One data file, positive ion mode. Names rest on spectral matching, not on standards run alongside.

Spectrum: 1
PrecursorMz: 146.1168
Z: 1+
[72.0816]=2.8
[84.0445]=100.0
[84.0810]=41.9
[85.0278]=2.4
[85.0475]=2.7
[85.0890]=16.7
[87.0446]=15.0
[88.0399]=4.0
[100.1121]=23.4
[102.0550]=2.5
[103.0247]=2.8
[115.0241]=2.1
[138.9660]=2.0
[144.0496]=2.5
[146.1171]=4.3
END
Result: Ion formula C7H16NO2+; adduct and structure open. It comes off at 17 s.
Annotated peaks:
m/z 146.1171 C7H16NO2+ precursor
m/z 100.1121 C6H14N+ loss of CH2O2
m/z 88.0399 C3H6NO2+ loss of C4H10
m/z 87.0446 C4H7O2+ loss of C3H9N
m/z 84.0810 C5H10N+ loss of C2H6O2
m/z 84.0445 C4H6NO+ loss of C3H10O

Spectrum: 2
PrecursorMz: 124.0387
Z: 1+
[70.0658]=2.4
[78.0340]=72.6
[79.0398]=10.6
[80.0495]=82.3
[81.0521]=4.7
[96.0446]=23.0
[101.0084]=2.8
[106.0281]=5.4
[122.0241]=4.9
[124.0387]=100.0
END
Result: C6H5NO2, seen as [M+H]+. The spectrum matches nicotinic acid, OC(=O)c1cccnc1 (MSI level 2). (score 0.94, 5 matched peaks). It comes off at 19 s.
Annotated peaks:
m/z 124.0387 C6H6NO2+ precursor
m/z 106.0281 C6H4NO+ loss of H2O
m/z 96.0446 C5H6NO+ loss of CO
m/z 80.0495 C5H6N+ loss of CO2
m/z 78.0340 C5H4N+ loss of CH2O2

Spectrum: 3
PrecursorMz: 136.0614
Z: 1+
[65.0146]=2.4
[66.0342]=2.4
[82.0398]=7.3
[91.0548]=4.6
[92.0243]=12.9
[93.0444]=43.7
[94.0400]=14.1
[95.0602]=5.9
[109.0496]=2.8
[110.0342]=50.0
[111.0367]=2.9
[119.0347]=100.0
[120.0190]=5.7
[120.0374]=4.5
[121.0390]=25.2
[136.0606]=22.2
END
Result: Ion formula C5H6N5+; adduct and structure open. It comes off at 21 s.
Annotated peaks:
m/z 136.0606 C5H6N5+ precursor
m/z 119.0347 C5H3N4+ loss of NH3
m/z 94.0400 C4H4N3+ loss of CH2N2
m/z 92.0243 C4H2N3+ loss of CH4N2
m/z 82.0398 C3H4N3+ loss of C2H2N2

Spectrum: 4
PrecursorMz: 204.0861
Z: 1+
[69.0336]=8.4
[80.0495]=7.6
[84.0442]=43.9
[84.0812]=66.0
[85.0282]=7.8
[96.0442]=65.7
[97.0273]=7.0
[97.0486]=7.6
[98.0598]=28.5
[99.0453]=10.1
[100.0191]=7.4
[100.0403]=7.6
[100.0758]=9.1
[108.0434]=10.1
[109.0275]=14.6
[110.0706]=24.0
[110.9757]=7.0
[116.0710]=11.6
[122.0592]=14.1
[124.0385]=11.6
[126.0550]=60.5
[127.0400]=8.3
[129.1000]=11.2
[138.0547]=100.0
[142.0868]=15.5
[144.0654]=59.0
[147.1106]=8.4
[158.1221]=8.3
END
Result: Ion formula C8H14NO5+; adduct and structure open. It comes off at 21 s.
Annotated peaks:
m/z 144.0654 C6H10NO3+ loss of C2H4O2
m/z 142.0868 C7H12NO2+ loss of CH2O3
m/z 138.0547 C7H8NO2+ loss of CH6O3
m/z 126.0550 C6H8NO2+ loss of C2H6O3
m/z 124.0385 C6H6NO2+ loss of C2H8O3
m/z 122.0592 C7H8NO+ loss of CH6O4
m/z 116.0710 C5H10NO2+ loss of C3H4O3
m/z 109.0275 C6H5O2+ loss of C2H9NO3
m/z 108.0434 C6H6NO+ loss of C2H8O4
m/z 100.0758 C5H10NO+
m/z 100.0403 C4H6NO2+
m/z 98.0598 C5H8NO+
m/z 97.0273 C5H5O2+
m/z 96.0442 C5H6NO+
m/z 85.0282 C4H5O2+
m/z 84.0812 C5H10N+
m/z 84.0442 C4H6NO+
m/z 80.0495 C5H6N+
m/z 69.0336 C4H5O+

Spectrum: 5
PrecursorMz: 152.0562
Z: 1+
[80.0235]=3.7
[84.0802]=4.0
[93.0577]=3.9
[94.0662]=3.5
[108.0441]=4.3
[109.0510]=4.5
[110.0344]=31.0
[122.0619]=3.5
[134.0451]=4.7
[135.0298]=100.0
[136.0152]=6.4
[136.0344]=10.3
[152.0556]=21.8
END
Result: Ion formula C5H6N5O+; adduct and structure open. It comes off at 29 s.
Annotated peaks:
m/z 152.0556 C5H6N5O+ precursor
m/z 135.0298 C5H3N4O+ loss of NH3
m/z 134.0451 C5H4N5+ loss of H2O
m/z 110.0344 C4H4N3O+ loss of CH2N2
m/z 109.0510 C4H5N4+ loss of HNCO

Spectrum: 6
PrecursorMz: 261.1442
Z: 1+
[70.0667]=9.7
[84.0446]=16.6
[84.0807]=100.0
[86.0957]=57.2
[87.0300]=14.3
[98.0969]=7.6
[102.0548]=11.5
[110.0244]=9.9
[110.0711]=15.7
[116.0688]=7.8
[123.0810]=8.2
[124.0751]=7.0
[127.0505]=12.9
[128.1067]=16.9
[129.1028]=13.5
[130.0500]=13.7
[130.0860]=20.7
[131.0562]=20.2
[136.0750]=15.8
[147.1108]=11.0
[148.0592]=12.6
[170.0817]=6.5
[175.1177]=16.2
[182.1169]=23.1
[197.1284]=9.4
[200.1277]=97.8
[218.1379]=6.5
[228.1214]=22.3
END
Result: Likely formula C11H20N2O5 ([M+H]+, ion C11H21N2O5+). It comes off at 29 s.
Annotated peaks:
m/z 218.1379 C10H20NO4+ loss of HNCO
m/z 200.1277 C10H18NO3+ loss of CH3NO2
m/z 197.1284 C10H17N2O2+ loss of CH2O2 + H2O
m/z 182.1169 C10H16NO2+ loss of CH5NO3
m/z 170.0817 C8H12NO3+ loss of C3H9NO2
m/z 148.0592 C5H10NO4+
m/z 136.0750 C8H10NO+
m/z 130.0860 C6H12NO2+
m/z 130.0500 C5H8NO3+
m/z 129.1028 C6H13N2O+
m/z 128.1067 C7H14NO+
m/z 127.0505 C5H7N2O2+
m/z 124.0751 C7H10NO+
m/z 123.0810 C8H11O+
m/z 110.0244 C5H4NO2+
m/z 102.0548 C4H8NO2+
m/z 98.0969 C6H12N+
m/z 86.0957 C5H12N+
m/z 84.0807 C5H10N+
m/z 84.0446 C4H6NO+

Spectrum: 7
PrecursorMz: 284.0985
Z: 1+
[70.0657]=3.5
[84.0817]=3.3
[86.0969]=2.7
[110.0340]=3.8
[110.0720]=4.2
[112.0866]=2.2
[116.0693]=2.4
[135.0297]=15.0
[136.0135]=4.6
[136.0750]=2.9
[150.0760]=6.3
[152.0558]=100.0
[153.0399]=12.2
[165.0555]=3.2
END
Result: Likely formula C10H13N5O5 ([M+H]+, ion C10H14N5O5+). It comes off at 29 s.
Annotated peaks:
m/z 153.0399 C5H5N4O2+
m/z 152.0558 C5H6N5O+
m/z 135.0297 C5H3N4O+
m/z 110.0720 C5H8N3+
Structure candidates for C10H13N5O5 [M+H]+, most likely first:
Guanosine, Nc1nc2c(ncn2C2OC(CO)C(O)C2O)c(=O)[nH]1: 42%
none of these: 58%

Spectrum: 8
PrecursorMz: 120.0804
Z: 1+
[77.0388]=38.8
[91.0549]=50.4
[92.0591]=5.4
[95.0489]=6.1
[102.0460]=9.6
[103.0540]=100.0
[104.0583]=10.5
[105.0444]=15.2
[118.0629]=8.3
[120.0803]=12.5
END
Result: Ion formula C8H10N+; adduct and structure open. It comes off at 35 s.
Annotated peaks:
m/z 120.0803 C8H10N+ precursor
m/z 103.0540 C8H7+ loss of NH3
m/z 91.0549 C7H7+ loss of CH3N
m/z 77.0388 C6H5+ loss of C2H5N

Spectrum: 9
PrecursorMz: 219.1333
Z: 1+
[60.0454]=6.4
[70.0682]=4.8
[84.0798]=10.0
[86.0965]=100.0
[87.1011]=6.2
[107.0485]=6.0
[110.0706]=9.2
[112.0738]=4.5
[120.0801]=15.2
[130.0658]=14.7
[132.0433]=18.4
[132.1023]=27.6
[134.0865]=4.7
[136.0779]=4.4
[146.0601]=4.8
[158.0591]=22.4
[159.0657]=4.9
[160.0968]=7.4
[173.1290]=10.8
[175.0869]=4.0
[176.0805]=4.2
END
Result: Likely formula C9H18N2O4 ([M+H]+, ion C9H19N2O4+). It comes off at 43 s.
Annotated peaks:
m/z 173.1290 C8H17N2O2+ loss of CH2O2
m/z 160.0968 C7H14NO3+ loss of C2H5NO
m/z 159.0657 C7H11O4+ loss of C2H8N2
m/z 132.1023 C6H14NO2+ loss of C3H5NO2
m/z 130.0658 C9H8N+ loss of H11NO4
m/z 120.0801 C8H10N+ loss of CH9NO4
m/z 107.0485 C7H7O+
m/z 86.0965 C5H12N+
m/z 84.0798 C5H10N+
m/z 60.0454 C2H6NO+
Structure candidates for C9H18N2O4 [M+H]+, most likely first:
Serylleucine, CC(C)CC(NC(=O)C(N)CO)C(=O)O: 19%
Ser-Ile, CCC(C)C(NC(=O)C(N)CO)C(=O)O: 6%
Leu-Ser, CC(C)CC(N)C(=O)NC(CO)C(=O)O: 3%
none of these: 72%

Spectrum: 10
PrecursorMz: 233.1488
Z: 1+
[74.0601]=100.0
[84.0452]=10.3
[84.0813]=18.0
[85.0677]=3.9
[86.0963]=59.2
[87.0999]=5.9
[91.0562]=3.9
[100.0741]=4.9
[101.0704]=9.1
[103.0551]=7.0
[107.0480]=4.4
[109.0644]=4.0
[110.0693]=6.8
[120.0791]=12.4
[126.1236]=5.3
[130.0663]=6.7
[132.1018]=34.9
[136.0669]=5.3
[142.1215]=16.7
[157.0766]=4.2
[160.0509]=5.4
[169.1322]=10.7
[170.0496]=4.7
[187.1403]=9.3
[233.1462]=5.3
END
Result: Formula C10H20N2O4, ion [M+H]+. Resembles Threonylleucine (CC(C)CC(NC(=O)C(N)C(C)O)C(=O)O) but not peak for peak; possibly an isomer. Alternative with the same formula: Thr-Ile (CCC(C)C(NC(=O)C(N)C(C)O)C(=O)O). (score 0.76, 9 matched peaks). It comes off at 50 s.
Annotated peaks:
m/z 169.1322 C9H17N2O+ loss of CH2O2 + H2O
m/z 142.1215 C8H16NO+ loss of C2H5NO3
m/z 132.1018 C6H14NO2+
m/z 101.0704 C4H9N2O+
m/z 86.0963 C5H12N+
m/z 84.0813 C5H10N+
m/z 84.0452 C4H6NO+
m/z 74.0601 C3H8NO+

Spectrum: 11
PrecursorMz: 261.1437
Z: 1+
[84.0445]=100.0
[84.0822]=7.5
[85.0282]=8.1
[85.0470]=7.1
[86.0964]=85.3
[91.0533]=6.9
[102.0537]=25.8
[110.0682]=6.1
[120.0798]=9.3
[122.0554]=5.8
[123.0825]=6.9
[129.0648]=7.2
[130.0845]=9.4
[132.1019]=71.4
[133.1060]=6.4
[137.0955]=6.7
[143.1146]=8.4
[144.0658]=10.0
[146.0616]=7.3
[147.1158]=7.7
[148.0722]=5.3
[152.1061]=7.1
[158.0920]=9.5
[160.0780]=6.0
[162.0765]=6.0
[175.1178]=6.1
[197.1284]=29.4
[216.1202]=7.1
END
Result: Likely formula C11H20N2O5 ([M+H]+, ion C11H21N2O5+). It comes off at 53 s.
Annotated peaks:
m/z 197.1284 C10H17N2O2+ loss of CH2O2 + H2O
m/z 162.0765 C6H12NO4+ loss of C5H9NO
m/z 152.1061 C9H14NO+
m/z 144.0658 C6H10NO3+
m/z 137.0955 C9H13O+
m/z 132.1019 C6H14NO2+
m/z 129.0648 C5H9N2O2+
m/z 120.0798 C8H10N+
m/z 102.0537 C4H8NO2+
m/z 91.0533 C7H7+
m/z 86.0964 C5H12N+
m/z 85.0282 C4H5O2+
m/z 84.0445 C4H6NO+
Structure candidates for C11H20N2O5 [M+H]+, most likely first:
Glu-Leu, CC(C)CC(NC(=O)C(N)CCC(=O)O)C(=O)O: 50%
glutamylisoleucine, CCC(C)C(NC(=O)C(N)CCC(=O)O)C(=O)O: 4%
none of these: 46%

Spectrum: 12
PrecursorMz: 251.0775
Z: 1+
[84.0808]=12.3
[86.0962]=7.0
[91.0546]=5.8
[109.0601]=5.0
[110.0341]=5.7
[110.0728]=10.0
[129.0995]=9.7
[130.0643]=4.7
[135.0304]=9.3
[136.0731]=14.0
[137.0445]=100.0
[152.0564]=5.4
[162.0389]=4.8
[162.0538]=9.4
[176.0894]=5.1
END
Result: Ion formula C10H11N4O4+; adduct and structure open. It comes off at 54 s.
Annotated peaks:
m/z 162.0538 C9H8NO2+ loss of CH3N3O2
m/z 137.0445 C5H5N4O+
m/z 136.0731 C6H8N4+•
m/z 135.0304 C5H3N4O+
m/z 130.0643 C9H8N+
m/z 110.0341 C4H4N3O+
m/z 91.0546 C7H7+
Structure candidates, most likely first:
Inosine, O=c1nc[nH]c2c1ncn2C1OC(CO)C(O)C1O as [M+H-H2O]+: 19%
O=c1[nH]cnc2c1ncn2C1C=C(O)C(CO)O1 as [M+H]+ (in silico): 6%
none of these: 75%

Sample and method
Source: Mus musculus
Instrument: maXis
Study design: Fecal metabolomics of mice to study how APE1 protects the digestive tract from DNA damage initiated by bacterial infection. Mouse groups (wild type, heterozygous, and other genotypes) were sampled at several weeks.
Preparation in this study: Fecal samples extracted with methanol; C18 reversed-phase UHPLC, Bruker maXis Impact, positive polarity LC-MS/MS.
Sample metadata: extract: methanol; material: feces; method: C18 RP-UHPLC, positive mode, maXis Impact
Project: SEED Mouse Fecal
Tags: mouse, fecal, SEED
